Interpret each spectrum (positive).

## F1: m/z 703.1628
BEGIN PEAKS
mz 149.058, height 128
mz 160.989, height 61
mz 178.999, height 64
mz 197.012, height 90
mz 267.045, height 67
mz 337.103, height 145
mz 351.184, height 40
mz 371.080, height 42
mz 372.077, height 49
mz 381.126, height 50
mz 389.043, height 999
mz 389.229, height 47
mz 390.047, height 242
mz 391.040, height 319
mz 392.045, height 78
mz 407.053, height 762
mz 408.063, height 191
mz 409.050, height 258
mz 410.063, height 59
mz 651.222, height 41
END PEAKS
Precursor ion composition C28H32FN2O18+; no structure assigned. RT 6.1 min.
Assigned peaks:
  149.058 = C9H9O2+
  160.989 = C5H2FO5+
  408.063 = C10H18NO16+

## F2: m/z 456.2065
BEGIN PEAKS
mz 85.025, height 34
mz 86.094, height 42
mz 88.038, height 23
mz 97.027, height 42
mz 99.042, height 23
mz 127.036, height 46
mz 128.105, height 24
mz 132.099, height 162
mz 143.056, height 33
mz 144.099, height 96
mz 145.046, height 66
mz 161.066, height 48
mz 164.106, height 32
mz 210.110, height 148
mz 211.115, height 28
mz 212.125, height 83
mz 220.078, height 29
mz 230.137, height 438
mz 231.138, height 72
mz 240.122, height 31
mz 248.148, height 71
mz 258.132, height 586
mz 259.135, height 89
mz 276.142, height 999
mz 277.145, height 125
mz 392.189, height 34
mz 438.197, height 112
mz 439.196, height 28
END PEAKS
Ion C18H34NO12+, likely [M+H]+ of C18H33NO12; structure open. RT 0.4 min.
Chance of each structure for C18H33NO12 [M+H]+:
  0.23 CC(C)CC(NCC1(O)OCC(O)C(OC2OC(CO)C(O)C(O)C2O)C1O)C(=O)O
  0.13 CC(C)CC(NCC1(O)OC(CO)C(OC2OC(CO)C(O)C(O)C2O)C1O)C(=O)O
  0.64 other
Assigned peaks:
  230.137 = C11H20NO4+
  248.148 = C11H22NO5+
  258.132 = C12H20NO5+
  276.142 = C12H22NO6+
  438.197 = C18H32NO11+

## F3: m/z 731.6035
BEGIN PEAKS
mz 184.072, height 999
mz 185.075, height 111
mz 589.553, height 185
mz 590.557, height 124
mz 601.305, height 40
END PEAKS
Fragments are those of a sphingomyelin. Mass fits SM 36:1;O2, C41H83N2O6P, as [M+H]+. Sum composition; the individual chains are not resolved. RT 8.3 min.
Assigned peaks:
  184.072 = C5H15NO4P+

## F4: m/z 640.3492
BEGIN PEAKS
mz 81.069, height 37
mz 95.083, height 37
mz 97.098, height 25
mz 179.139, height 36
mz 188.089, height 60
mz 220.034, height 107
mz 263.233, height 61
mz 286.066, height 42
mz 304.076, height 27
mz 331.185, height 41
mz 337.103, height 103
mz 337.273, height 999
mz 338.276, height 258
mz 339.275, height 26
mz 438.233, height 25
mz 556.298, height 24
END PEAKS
Composition C29H55NO12P+; not identified further. RT 6.0 min.
Assigned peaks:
  337.273 = C21H37O3+

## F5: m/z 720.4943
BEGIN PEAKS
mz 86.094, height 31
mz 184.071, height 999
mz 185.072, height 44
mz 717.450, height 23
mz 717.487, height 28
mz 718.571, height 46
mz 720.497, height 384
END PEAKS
Precursor ion composition C41H71NO7P+; no structure assigned. RT 8.3 min.

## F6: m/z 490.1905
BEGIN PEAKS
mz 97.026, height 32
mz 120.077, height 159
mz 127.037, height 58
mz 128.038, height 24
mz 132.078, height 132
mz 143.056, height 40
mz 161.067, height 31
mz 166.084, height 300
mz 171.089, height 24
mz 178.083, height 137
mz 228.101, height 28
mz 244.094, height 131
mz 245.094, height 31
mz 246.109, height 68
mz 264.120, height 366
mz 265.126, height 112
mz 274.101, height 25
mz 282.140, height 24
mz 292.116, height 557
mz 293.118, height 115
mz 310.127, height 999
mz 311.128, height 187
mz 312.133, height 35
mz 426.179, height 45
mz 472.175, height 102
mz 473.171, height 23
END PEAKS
Ion C21H32NO12+, likely [M+H]+ of C21H31NO12; structure open. Likely class: Carboxylic acids and derivatives. RT 0.5 min.
Chance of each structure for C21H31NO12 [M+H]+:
  0.24 O=C(O)C(Cc1ccccc1)NCC1(O)OCC(O)C(OC2OC(CO)C(O)C(O)C2O)C1O
  0.06 O=C(O)C(Cc1ccccc1)NCC1(O)OC(CO)C(OC2OC(CO)C(O)C(O)C2O)C1O (in silico)
  0.70 other
Assigned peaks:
  310.127 = C15H20NO6+
  426.179 = C20H28NO9+

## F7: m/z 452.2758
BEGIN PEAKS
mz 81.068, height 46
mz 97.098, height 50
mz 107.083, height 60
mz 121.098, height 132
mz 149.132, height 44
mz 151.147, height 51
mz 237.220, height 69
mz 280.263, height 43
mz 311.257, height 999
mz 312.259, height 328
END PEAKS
lysophosphatidylethanolamine; LPE 16:1; C21H42NO7P; [M+H]+. RT 5.9 min.
Assigned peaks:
  81.068 = C6H9+
  149.132 = C11H17+
  151.147 = C11H19+
  237.220 = C16H29O+
  280.263 = C18H34NO+
  311.257 = C19H35O3+

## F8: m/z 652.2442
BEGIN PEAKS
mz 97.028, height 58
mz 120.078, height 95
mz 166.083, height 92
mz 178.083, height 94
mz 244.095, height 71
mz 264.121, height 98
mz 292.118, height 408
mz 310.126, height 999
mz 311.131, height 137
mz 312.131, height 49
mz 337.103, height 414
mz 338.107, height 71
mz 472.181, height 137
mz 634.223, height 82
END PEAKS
Ion C27H42NO17+, likely [M+H]+ of C27H41NO17; structure open. RT 0.5 min.
Assigned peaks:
  97.028 = C5H5O2+
  292.118 = C15H18NO5+
  472.181 = C21H30NO11+

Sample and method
Organism: Homo sapiens
Mass spectrometer: maXis
Study design: Pregnant participants took a probiotic supplement intended to promote a vaginal microbiome associated with lower risk of spontaneous preterm birth. Vaginal swabs, rectal swabs and urine were collected before and after supplementation and profiled by untargeted LC-MS/MS.
This injection: method: C18 RP-UHPLC, positive, Bruker maXis Impact; material: vaginal swab; treatment: before probiotic supplement; clinical group: pregnant
Dataset: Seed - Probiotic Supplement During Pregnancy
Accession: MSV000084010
